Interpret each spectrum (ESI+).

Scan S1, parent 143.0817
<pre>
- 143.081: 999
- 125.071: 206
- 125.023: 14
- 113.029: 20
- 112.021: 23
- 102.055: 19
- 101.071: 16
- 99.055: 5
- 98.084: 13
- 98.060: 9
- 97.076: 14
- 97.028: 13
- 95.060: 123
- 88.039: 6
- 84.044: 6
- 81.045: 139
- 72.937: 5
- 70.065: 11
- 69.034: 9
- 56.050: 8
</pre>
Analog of Histidinol (NC(CO)Cc1cnc[nH]1); mass difference +0.9840, +O -HN. That gives C6H10N2O2 ([M+H]+). Treat the relationship as a lead only. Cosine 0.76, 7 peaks. Eluted at 1.9 min.
Fragment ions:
- 56.050 C3H6N+
- 69.034 C4H5O+
- 81.045 C4H5N2+
- 84.044 C4H6NO+
- 95.060 C5H7N2+
- 97.076 C5H9N2+
- 98.060 C5H8NO+
- 99.055 C4H7N2O+
- 125.071 C6H9N2O+
- 143.081 C6H11N2O2+ (precursor)

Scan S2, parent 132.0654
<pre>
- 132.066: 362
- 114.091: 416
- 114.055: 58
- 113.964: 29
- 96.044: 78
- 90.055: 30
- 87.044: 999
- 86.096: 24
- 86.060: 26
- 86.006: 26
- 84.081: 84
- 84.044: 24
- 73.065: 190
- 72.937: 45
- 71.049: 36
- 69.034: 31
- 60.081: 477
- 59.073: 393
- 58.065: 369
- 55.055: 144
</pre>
Ion formula C5H10NO3+; adduct and structure open. Confidence 0.98. Eluted at 1.9 min.
Fragment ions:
- 55.055 C4H7+
- 58.065 C3H8N+
- 60.081 C3H10N+
- 73.065 C4H9O+
- 87.044 C4H7O2+
- 96.044 C5H6NO+
- 114.055 C5H8NO2+
- 132.066 C5H10NO3+ (precursor)

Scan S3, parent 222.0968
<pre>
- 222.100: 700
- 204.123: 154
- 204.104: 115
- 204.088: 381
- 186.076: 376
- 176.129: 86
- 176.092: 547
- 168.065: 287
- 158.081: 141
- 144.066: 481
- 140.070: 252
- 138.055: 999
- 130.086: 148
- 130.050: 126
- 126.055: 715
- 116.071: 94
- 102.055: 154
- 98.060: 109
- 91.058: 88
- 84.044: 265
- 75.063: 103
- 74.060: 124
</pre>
Ion formula C8H16NO6+; adduct and structure open. Confidence 1.00. Eluted at 1.9 min.
Fragment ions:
- 74.060 C3H8NO+
- 84.044 C4H6NO+
- 98.060 C5H8NO+
- 102.055 C4H8NO2+
- 116.071 C5H10NO2+
- 126.055 C6H8NO2+
- 130.050 C5H8NO3+
- 130.086 C6H12NO2+
- 138.055 C7H8NO2+
- 140.070 C7H10NO2+
- 144.066 C6H10NO3+
- 158.081 C7H12NO3+
- 168.065 C8H10NO3+
- 176.092 C7H14NO4+
- 186.076 C8H12NO4+

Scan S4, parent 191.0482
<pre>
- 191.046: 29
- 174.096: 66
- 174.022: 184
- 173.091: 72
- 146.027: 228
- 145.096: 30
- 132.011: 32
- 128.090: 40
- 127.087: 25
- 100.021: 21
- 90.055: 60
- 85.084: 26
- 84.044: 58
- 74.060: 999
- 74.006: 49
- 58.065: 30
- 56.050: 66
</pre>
Ion formula C6H11N2O3S+; adduct and structure open. Confidence 0.94. Eluted at 2.0 min.
Fragment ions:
- 56.050 C3H6N+
- 74.006 C2H4NS+
- 74.060 C3H8NO+
- 84.044 C4H6NO+
- 90.055 C3H8NO2+
- 146.027 C5H8NO2S+
- 174.022 C6H8NO3S+

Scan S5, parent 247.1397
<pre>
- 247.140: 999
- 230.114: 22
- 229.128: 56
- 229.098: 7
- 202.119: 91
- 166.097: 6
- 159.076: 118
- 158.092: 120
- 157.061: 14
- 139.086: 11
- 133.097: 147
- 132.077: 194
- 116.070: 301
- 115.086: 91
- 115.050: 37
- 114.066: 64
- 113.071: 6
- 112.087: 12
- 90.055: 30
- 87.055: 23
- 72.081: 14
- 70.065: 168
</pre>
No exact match. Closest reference: Targinine, CNC(=N)NCCCC(N)C(=O)O ([M+H]+ 189.1346), shifted by +58.0055 (+C2H2O2). So [M+H]+ of C9H18N4O4. The scaffold is a hypothesis. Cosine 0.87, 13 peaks. Eluted at 2.0 min.
Fragment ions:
- 70.065 C4H8N+
- 72.081 C4H10N+
- 112.087 C5H10N3+
- 115.050 C4H7N2O2+
- 115.086 C5H11N2O+
- 116.070 C5H10NO2+
- 132.077 C4H10N3O2+
- 133.097 C5H13N2O2+
- 158.092 C6H12N3O2+
- 202.119 C8H16N3O3+
- 230.114 C9H16N3O4+
- 247.140 C9H19N4O4+ (precursor)

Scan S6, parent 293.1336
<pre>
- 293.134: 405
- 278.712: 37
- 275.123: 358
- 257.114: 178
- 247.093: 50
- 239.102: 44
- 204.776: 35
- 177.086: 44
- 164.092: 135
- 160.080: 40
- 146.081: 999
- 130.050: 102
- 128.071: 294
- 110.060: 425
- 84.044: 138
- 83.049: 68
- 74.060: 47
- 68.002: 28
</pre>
Ion C11H21N2O7+, likely [M+H]+ of C11H20N2O7; structure open. Confidence 0.96. Eluted at 2.0 min.
Fragment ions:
- 74.060 C3H8NO+
- 83.049 C5H7O+
- 84.044 C4H6NO+
- 110.060 C6H8NO+
- 128.071 C6H10NO2+
- 130.050 C5H8NO3+
- 146.081 C6H12NO3+
- 164.092 C6H14NO4+
- 177.086 C6H13N2O4+
- 239.102 C11H15N2O4+
- 247.093 C9H15N2O6+
- 257.114 C11H17N2O5+
- 275.123 C11H19N2O6+
- 293.134 C11H21N2O7+ (precursor)

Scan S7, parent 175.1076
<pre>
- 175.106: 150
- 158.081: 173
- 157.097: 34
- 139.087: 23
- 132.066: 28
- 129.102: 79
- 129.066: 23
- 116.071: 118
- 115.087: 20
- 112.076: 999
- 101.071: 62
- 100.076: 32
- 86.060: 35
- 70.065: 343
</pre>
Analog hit: Citrulline | NC(=O)NCCCC(N)C(=O)O | [M+H]+ | delta -0.9952 | +CH -N. That gives C7H14N2O3 ([M+H]+). The formula is firmer than the structure. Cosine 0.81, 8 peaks. Eluted at 2.2 min.
Fragment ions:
- 70.065 C4H8N+
- 86.060 C4H8NO+
- 112.076 C6H10NO+
- 115.087 C5H11N2O+
- 116.071 C5H10NO2+
- 129.102 C6H13N2O+
- 158.081 C7H12NO3+
- 175.106 C7H15N2O3+ (precursor)

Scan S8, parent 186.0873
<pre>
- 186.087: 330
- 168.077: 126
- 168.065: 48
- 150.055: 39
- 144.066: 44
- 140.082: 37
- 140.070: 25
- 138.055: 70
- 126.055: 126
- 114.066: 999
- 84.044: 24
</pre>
Ion formula C7H12N3O3+; adduct and structure open. Confidence 0.99. Eluted at 2.2 min.
Fragment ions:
- 114.066 C4H8N3O+
- 126.055 C6H8NO2+
- 144.066 C6H10NO3+
- 168.077 C7H10N3O2+
- 186.087 C7H12N3O3+ (precursor)

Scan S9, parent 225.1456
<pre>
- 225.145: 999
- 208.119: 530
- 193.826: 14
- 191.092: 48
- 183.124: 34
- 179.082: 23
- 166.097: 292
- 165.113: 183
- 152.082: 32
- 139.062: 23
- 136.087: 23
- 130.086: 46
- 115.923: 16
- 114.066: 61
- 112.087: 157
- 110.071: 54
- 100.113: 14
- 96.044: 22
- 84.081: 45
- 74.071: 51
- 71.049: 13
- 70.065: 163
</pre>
Ion C9H17N6O+, likely [M+H]+ of C9H16N6O; structure open. Confidence 0.92. Eluted at 2.2 min.
Fragment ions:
- 70.065 C4H8N+
- 84.081 C5H10N+
- 96.044 C5H6NO+
- 110.071 C5H8N3+
- 112.087 C5H10N3+
- 114.066 C4H8N3O+
- 136.087 C7H10N3+
- 139.062 C5H7N4O+
- 152.082 C7H10N3O+
- 165.113 C8H13N4+
- 166.097 C8H12N3O+
- 183.124 C8H15N4O+
- 208.119 C9H14N5O+
- 225.145 C9H17N6O+ (precursor)
Possible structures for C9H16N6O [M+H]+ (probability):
- 10% 12,12-Dideoxydecarbamoylsaxitoxin, N=C1NC2C(CO)NC(=N)N3CCCC23N1
- 7% CC1NC(=N)N2CCC(O)C23NC(=N)NC13
- 5% CN1C(=N)NC(=O)C1=CCCCNC(=N)N (in silico)
- 78% other

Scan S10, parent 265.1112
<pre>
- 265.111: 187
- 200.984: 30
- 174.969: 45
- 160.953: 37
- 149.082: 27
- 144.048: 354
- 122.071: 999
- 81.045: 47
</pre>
Best ion formula, uncertain: C12H17N4OS+. Confidence 0.80. Eluted at 2.2 min.
Fragment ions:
- 81.045 C4H5N2+
- 122.071 C6H8N3+
- 144.048 C6H10NOS+
- 265.111 C12H17N4OS+ (precursor)

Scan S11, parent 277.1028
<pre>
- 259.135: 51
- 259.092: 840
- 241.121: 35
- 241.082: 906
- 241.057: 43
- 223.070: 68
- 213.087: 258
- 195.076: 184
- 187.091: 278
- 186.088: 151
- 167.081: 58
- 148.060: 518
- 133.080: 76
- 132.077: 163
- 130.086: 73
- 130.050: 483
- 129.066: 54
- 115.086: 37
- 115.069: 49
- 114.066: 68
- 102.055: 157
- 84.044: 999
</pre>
Ion C10H17N2O7+, likely [M+H]+ of C10H16N2O7; structure open. Class: Carboxylic acids and derivatives. Confidence 0.90. Eluted at 2.2 min.
Fragment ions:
- 84.044 C4H6NO+
- 102.055 C4H8NO2+
- 129.066 C5H9N2O2+
- 130.050 C5H8NO3+
- 130.086 C6H12NO2+
- 148.060 C5H10NO4+
- 167.081 C8H11N2O2+
- 195.076 C9H11N2O3+
- 213.087 C9H13N2O4+
- 241.082 C10H13N2O5+
- 259.092 C10H15N2O6+
Possible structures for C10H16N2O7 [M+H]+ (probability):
- 19% Glu-glu, NC(CCC(=O)O)C(=O)NC(CCC(=O)O)C(=O)O
- 4% .gamma.-Glutamyl-L-glutamic Acid, NC(CCC(=O)NC(CCC(=O)O)C(=O)O)C(=O)O
- 77% other

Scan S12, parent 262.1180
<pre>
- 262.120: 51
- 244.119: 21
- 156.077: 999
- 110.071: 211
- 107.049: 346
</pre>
Ion C13H16N3O3+, likely [M+H]+ of C13H15N3O3; structure open. Class: Carboxylic acids and derivatives. Confidence 0.98. Eluted at 2.4 min.
Fragment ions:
- 107.049 C7H7O+
- 110.071 C5H8N3+
- 156.077 C6H10N3O2+
- 262.120 C13H16N3O3+ (precursor)

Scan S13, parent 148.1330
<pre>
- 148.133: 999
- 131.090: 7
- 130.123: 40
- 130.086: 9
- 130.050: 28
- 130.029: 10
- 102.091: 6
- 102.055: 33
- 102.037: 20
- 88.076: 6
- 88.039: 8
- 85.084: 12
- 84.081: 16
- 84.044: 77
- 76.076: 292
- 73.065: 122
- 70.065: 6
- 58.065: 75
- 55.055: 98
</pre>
Ion C7H18NO2+, likely [M+H]+ of C7H17NO2; structure open. Confidence 1.00. Eluted at 2.4 min.
Fragment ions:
- 55.055 C4H7+
- 58.065 C3H8N+
- 73.065 C4H9O+
- 76.076 C3H10NO+
- 84.081 C5H10N+
- 130.123 C7H16NO+
- 148.133 C7H18NO2+ (precursor)
Possible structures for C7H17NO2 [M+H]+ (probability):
- 32% 4-(3-hydroxypropylamino)butan-1-ol, OCCCCNCCCO
- 3% 3-(3-hydroxypropylamino)butan-1-ol, CC(CCO)NCCCO
- 65% other

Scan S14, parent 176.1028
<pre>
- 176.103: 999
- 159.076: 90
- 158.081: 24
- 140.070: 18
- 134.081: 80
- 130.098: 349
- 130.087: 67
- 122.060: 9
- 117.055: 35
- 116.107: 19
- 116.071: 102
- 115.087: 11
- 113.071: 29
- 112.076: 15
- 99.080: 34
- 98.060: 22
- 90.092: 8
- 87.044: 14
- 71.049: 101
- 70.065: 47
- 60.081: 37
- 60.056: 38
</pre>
Ion formula C6H14N3O3+; adduct and structure open. Confidence 1.00. Eluted at 2.4 min.
Fragment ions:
- 60.081 C3H10N+
- 70.065 C4H8N+
- 71.049 C4H7O+
- 98.060 C5H8NO+
- 113.071 C5H9N2O+
- 116.071 C5H10NO2+
- 117.055 C5H9O3+
- 130.098 C5H12N3O+
- 134.081 C5H12NO3+
- 159.076 C6H11N2O3+
- 176.103 C6H14N3O3+ (precursor)

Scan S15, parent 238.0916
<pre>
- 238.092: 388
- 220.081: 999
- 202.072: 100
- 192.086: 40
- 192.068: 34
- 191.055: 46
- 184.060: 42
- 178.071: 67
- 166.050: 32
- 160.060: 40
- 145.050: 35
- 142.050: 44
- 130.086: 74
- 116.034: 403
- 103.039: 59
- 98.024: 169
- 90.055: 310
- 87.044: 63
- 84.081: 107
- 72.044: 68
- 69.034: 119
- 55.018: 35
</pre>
Ion C8H16NO7+, likely [M+H]+ of C8H15NO7; structure open. Class: Carboxylic acids and derivatives. Confidence 0.98. Eluted at 2.4 min.
Fragment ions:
- 69.034 C4H5O+
- 72.044 C3H6NO+
- 84.081 C5H10N+
- 87.044 C4H7O2+
- 90.055 C3H8NO2+
- 98.024 C4H4NO2+
- 103.039 C4H7O3+
- 116.034 C4H6NO3+
- 130.086 C6H12NO2+
- 142.050 C6H8NO3+
- 160.060 C6H10NO4+
- 178.071 C6H12NO5+
- 184.060 C8H10NO4+
- 191.055 C7H11O6+
- 192.086 C7H14NO5+
- 202.072 C8H12NO5+
- 220.081 C8H14NO6+
- 238.092 C8H16NO7+ (precursor)

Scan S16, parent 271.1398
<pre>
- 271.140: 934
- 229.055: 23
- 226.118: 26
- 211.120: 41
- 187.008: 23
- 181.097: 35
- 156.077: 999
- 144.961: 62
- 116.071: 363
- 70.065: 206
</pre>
Ion C11H19N4O4+, likely [M+H]+ of C11H18N4O4; structure open. Class: Carboxylic acids and derivatives. Confidence 0.96. Eluted at 2.5 min.
Fragment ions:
- 70.065 C4H8N+
- 116.071 C5H10NO2+
- 156.077 C6H10N3O2+
- 271.140 C11H19N4O4+ (precursor)

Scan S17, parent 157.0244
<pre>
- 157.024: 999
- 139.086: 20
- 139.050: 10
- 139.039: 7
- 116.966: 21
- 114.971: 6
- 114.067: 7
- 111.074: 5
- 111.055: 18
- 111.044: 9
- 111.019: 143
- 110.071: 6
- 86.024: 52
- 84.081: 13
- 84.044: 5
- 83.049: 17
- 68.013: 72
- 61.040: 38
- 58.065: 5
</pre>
Ion C5H5N2O4+, likely [M+H]+ of C5H4N2O4; structure open. Class: Diazines. Confidence 0.99. Eluted at 2.5 min.
Fragment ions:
- 68.013 C3H2NO+
- 86.024 C3H4NO2+
- 111.019 C4H3N2O2+
- 157.024 C5H5N2O4+ (precursor)
Possible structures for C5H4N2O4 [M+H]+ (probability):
- 35% Orotic acid, O=C(O)c1cc(O)nc(O)n1
- 7% 5-hydroxy-6-oxo-1H-pyrimidine-2-carboxylic acid, O=C(O)c1ncc(O)c(=O)[nH]1
- 3% 4,6-dioxo-1H-pyrimidine-2-carboxylic acid, O=C1CC(=O)NC(C(=O)O)=N1 (in silico)
- 55% other

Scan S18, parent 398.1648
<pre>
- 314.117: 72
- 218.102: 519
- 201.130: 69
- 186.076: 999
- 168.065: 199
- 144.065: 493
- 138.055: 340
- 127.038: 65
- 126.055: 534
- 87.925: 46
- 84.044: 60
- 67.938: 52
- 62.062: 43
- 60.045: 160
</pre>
Ion C15H28NO11+, likely [M+H]+ of C15H27NO11; structure open. Class: Organooxygen compounds. Confidence 0.99. Eluted at 2.5 min.
Fragment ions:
- 60.045 C2H6NO+
- 84.044 C4H6NO+
- 126.055 C6H8NO2+
- 138.055 C7H8NO2+
- 144.065 C6H10NO3+
- 168.065 C8H10NO3+
- 186.076 C8H12NO4+
- 218.102 C9H16NO5+
Possible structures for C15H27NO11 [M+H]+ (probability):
- 14% COC1OC(CO)C(O)C(OC2OC(CO)C(O)C(O)C2O)C1NC(C)=O
- 3% COC1C(O)C(CO)OC(OC2C(CO)OC(O)C(O)C2O)C1NC(C)=O
- 83% other

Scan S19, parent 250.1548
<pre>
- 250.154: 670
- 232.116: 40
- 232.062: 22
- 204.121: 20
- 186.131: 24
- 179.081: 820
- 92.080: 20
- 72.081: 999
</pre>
Ion C13H20N3O2+, likely [M+H]+ of C13H19N3O2; structure open. Confidence 0.92. Eluted at 2.5 min.
Fragment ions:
- 72.081 C4H10N+
- 179.081 C9H11N2O2+
- 250.154 C13H20N3O2+ (precursor)

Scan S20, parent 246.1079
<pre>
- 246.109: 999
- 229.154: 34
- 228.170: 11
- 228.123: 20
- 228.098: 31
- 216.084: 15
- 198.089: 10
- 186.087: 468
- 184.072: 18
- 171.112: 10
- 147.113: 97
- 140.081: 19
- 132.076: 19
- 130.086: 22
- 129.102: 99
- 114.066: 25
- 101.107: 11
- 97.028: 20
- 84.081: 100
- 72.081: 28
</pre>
Best ion formula, uncertain: C9H16N3O5+. Confidence 0.81. Eluted at 2.5 min.
Fragment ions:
- 72.081 C4H10N+
- 84.081 C5H10N+
- 97.028 C5H5O2+
- 114.066 C4H8N3O+
- 129.102 C6H13N2O+
- 130.086 C6H12NO2+
- 140.081 C6H10N3O+
- 147.113 C6H15N2O2+
- 186.087 C7H12N3O3+
- 228.098 C9H14N3O4+
- 246.109 C9H16N3O5+ (precursor)

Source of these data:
Source: Homo sapiens
Sample metadata: extract: wet; method: LC-MS/MS positive, data-dependent MS2 setting IE1; treatment: omnivore diet; material: stool
Project: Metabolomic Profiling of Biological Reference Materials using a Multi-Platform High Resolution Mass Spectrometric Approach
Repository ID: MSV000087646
